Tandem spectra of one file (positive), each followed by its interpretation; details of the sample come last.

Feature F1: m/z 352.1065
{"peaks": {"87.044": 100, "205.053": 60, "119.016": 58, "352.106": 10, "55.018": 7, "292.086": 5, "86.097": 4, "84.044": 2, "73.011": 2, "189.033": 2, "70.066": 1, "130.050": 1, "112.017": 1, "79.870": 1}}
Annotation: Level 4: C13H22NO8S+. It comes off at 4.2 min.
Peak formulas, by exact mass: 55.018 = C3H3O+; 87.044 = C4H7O2+; 119.016 = C4H7O2S+; 205.053 = C8H13O4S+; 292.086 = C11H18NO6S+ (C2H4O2 lost); 352.106 = C13H22NO8S+ (precursor)

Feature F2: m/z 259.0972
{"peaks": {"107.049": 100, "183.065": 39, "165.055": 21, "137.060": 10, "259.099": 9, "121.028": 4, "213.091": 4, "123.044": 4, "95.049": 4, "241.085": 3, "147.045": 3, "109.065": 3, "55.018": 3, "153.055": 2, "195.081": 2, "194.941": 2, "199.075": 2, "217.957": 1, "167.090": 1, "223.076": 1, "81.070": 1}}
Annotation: Composition C15H15O4+; not identified further. Estimated probability 1.00. It comes off at 4.2 min.
Peak formulas, by exact mass: 107.049 = C7H7O+; 121.028 = C7H5O2+; 137.060 = C8H9O2+; 165.055 = C9H9O3+ (C6H6O lost); 183.065 = C9H11O4+ (C6H4 lost); 259.099 = C15H15O4+ (precursor)

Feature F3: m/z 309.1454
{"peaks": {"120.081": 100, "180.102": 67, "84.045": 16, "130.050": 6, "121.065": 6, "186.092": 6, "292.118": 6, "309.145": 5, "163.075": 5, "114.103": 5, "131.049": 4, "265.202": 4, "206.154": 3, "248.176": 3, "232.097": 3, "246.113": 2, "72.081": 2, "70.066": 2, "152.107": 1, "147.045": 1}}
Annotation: C15H21N2O5+; most likely C15H20N2O5 as [M+H]+. No structure assigned. Class: Carboxylic acids and derivatives. Estimated probability 1.00. It comes off at 4.2 min.
Ranked candidates for C15H20N2O5 [M+H]+: COC(=O)C(Cc1ccccc1)NC(=O)CCC(N)C(=O)O (in silico): 23%; something else: 77%
Peak formulas, by exact mass: 84.045 = C4H6NO+; 120.081 = C8H10N+; 121.065 = C8H9O+; 130.050 = C5H8NO3+; 163.075 = C10H11O2+; 180.102 = C10H14NO2+; 186.092 = C12H12NO+; 292.118 = C15H18NO5+ (NH3 lost); 309.145 = C15H21N2O5+ (precursor)

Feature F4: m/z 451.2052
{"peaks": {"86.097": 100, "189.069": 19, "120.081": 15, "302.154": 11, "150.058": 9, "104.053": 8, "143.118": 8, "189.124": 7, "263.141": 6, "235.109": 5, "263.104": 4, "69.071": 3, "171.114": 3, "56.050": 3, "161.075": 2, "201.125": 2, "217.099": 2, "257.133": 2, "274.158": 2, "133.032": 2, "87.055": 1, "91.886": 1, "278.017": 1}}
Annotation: C18H35N4O5S2+; most likely C18H34N4O5S2 as [M+H]+. No structure assigned. Class: Polypeptides. Estimated probability 0.99. It comes off at 4.3 min.
Ranked candidates for C18H34N4O5S2 [M+H]+: CCC(C)C(NC(=O)CNC(=O)C(N)CCSC)C(=O)NC(CCSC)C(=O)O (in silico): 12%; CSCCC(N)C(=O)NCC(=O)NC(CC(C)C)C(=O)NC(CCSC)C(=O)O (in silico): 3%; something else: 85%
Peak formulas, by exact mass: 86.097 = C5H12N+; 104.053 = C4H10NS+; 120.081 = C8H10N+; 143.118 = C7H15N2O+; 150.058 = C5H12NO2S+; 189.124 = C8H17N2O3+; 235.109 = C12H15N2O3+; 302.154 = C13H24N3O3S+

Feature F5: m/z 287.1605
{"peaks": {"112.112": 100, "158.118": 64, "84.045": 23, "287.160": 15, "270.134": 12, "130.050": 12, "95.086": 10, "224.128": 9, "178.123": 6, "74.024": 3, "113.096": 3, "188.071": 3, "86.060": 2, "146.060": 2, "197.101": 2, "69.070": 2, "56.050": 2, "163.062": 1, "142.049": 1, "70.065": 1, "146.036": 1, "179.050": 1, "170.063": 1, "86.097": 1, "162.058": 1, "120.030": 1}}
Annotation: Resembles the [M+H]+ spectrum of gamma-Glutamylleucine (CC(C)CC(NC(=O)CCC(N)C(=O)O)C(=O)O, m/z 261.1445); the precursor differs by +C2H2. Ion C13H23N2O5+, neutral C13H22N2O5. Reads as C2H2 more (two carbons and a double bond). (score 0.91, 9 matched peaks). It comes off at 4.2 min.
Peak formulas, by exact mass: 56.050 = C3H6N+; 84.045 = C4H6NO+; 86.060 = C4H8NO+; 86.097 = C5H12N+; 112.112 = C7H14N+; 130.050 = C5H8NO3+; 142.049 = C6H8NO3+; 158.118 = C8H16NO2+; 178.123 = C11H16NO+; 224.128 = C12H18NO3+ (CH5NO2 lost); 270.134 = C13H20NO5+ (NH3 lost); 287.160 = C13H23N2O5+ (precursor)

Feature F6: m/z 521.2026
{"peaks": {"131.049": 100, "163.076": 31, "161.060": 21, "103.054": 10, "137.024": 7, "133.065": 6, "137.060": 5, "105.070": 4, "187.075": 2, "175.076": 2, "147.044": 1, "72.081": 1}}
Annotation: Composition C26H33O11+; not identified further. Estimated probability 1.00. It comes off at 4.4 min.
Peak formulas, by exact mass: 103.054 = C8H7+; 131.049 = C9H7O+; 133.065 = C9H9O+; 137.024 = C7H5O3+; 137.060 = C8H9O2+; 161.060 = C10H9O2+; 163.076 = C10H11O2+

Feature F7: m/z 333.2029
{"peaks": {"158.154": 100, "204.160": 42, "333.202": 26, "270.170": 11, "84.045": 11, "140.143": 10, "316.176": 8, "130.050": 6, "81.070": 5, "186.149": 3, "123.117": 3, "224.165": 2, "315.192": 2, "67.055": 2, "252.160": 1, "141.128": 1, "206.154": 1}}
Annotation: C15H29N2O6+; most likely C15H28N2O6 as [M+H]+. No structure assigned. Class: Carboxylic acids and derivatives. Estimated probability 1.00. It comes off at 4.3 min.
Ranked candidates for C15H28N2O6 [M+H]+: NC(CCC(=O)NC(CCCCCCCCO)C(=O)O)C(=O)O (in silico): 21%; something else: 79%
Peak formulas, by exact mass: 81.070 = C6H9+; 84.045 = C4H6NO+; 130.050 = C5H8NO3+; 140.143 = C9H18N+; 158.154 = C9H20NO+; 204.160 = C10H22NO3+; 270.170 = C14H24NO4+ (CH5NO2 lost); 316.176 = C15H26NO6+ (NH3 lost); 333.202 = C15H29N2O6+ (precursor)

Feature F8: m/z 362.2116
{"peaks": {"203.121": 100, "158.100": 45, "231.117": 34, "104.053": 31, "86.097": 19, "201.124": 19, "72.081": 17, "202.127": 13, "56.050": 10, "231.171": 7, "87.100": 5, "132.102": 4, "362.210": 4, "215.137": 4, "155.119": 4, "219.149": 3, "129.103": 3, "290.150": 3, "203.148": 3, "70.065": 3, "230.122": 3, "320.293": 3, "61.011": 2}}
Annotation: C16H32N3O4S+; most likely C16H31N3O4S as [M+H]+. No structure assigned. Estimated probability 0.97. It comes off at 4.1 min.
Peak formulas, by exact mass: 56.050 = C3H6N+; 72.081 = C4H10N+; 86.097 = C5H12N+; 104.053 = C4H10NS+; 132.102 = C6H14NO2+; 158.100 = C8H16NS+; 201.124 = C9H17N2O3+; 203.121 = C9H19N2OS+; 231.117 = C10H19N2O2S+; 231.171 = C11H23N2O3+; 362.210 = C16H32N3O4S+ (precursor)

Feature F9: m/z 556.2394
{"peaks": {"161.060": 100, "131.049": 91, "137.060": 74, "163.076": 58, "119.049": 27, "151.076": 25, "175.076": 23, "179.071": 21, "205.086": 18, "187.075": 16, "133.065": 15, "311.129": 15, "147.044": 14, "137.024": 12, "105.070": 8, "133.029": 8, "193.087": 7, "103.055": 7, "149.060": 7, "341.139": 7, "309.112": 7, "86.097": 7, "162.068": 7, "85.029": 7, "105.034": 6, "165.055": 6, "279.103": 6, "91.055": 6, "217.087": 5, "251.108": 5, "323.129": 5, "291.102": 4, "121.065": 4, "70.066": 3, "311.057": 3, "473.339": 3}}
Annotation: Composition C26H38NO12+; not identified further. Estimated probability 1.00. It comes off at 4.4 min.
Peak formulas, by exact mass: 85.029 = C4H5O2+; 91.055 = C7H7+; 103.055 = C8H7+; 105.034 = C7H5O+; 105.070 = C8H9+; 119.049 = C8H7O+; 131.049 = C9H7O+; 133.029 = C8H5O2+; 133.065 = C9H9O+; 137.024 = C7H5O3+; 137.060 = C8H9O2+; 147.044 = C9H7O2+; 149.060 = C9H9O2+; 151.076 = C9H11O2+; 161.060 = C10H9O2+; 163.076 = C10H11O2+; 165.055 = C9H9O3+; 175.076 = C11H11O2+; 179.071 = C10H11O3+; 187.075 = C12H11O2+; 193.087 = C11H13O3+; 205.086 = C12H13O3+; 217.087 = C13H13O3+; 251.108 = C17H15O2+; 291.102 = C19H15O3+

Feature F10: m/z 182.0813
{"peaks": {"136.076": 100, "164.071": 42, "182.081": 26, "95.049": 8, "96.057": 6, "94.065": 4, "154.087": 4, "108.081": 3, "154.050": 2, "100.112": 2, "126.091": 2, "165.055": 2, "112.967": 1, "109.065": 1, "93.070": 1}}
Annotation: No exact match. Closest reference: 3,4-dihydroxyphenylglycol, OCC(O)c1ccc(O)c(O)c1 ([M+H-H2O]+ 153.0546), shifted by +29.0265 (+CH3N). That gives C9H12NO3+. The scaffold is a hypothesis. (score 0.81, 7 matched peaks). It comes off at 4.2 min.
Peak formulas, by exact mass: 93.070 = C7H9+ (C2H3NO3 lost); 95.049 = C6H7O+ (C3H5NO2 lost); 108.081 = C7H10N+ (C2H2O3 lost); 126.091 = C7H12NO+ (C2O2 lost); 136.076 = C8H10NO+ (CH2O2 lost); 154.087 = C8H12NO2+ (CO lost); 164.071 = C9H10NO2+ (H2O lost); 182.081 = C9H12NO3+ (precursor)

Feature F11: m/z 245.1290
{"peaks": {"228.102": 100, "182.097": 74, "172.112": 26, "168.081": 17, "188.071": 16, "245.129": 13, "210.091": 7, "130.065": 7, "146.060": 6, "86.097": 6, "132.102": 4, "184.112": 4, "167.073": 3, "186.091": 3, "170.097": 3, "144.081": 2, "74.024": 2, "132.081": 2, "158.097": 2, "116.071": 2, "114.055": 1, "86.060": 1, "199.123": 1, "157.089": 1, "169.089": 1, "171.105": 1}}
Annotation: Composition C14H17N2O2+; not identified further. Class: Harmala alkaloids. Estimated probability 1.00. It comes off at 4.3 min.
Peak formulas, by exact mass: 86.097 = C5H12N+; 130.065 = C9H8N+; 146.060 = C9H8NO+ (C5H9NO lost); 168.081 = C12H10N+ (C2H7NO2 lost); 172.112 = C12H14N+ (C2H3NO2 lost); 182.097 = C13H12N+ (CH5NO2 lost); 188.071 = C11H10NO2+ (C3H7N lost); 210.091 = C14H12NO+ (H2O + NH3 lost); 228.102 = C14H14NO2+ (NH3 lost); 245.129 = C14H17N2O2+ (precursor)

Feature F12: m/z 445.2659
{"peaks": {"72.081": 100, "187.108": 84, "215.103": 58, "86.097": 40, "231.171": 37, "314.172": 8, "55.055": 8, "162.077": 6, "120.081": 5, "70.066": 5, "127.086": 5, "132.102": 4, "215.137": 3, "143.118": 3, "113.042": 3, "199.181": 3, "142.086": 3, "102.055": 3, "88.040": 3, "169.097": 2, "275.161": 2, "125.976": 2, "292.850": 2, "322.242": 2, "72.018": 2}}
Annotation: C20H37N4O7+; most likely C20H36N4O7 as [M+H]+. No structure assigned. Estimated probability 0.99. It comes off at 4.3 min.
Peak formulas, by exact mass: 55.055 = C4H7+; 70.066 = C4H8N+; 72.081 = C4H10N+; 86.097 = C5H12N+; 120.081 = C8H10N+; 127.086 = C6H11N2O+; 132.102 = C6H14NO2+; 162.077 = C6H12NO4+; 187.108 = C8H15N2O3+; 215.103 = C9H15N2O4+; 231.171 = C11H23N2O3+; 314.172 = C14H24N3O5+

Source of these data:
MS platform: Q Exactive
Run details: extract: methanol-water 1:1; material: Onions; method: reverse phase C18, positive ESI, Q Exactive
Title: Burger ingredients common human diet
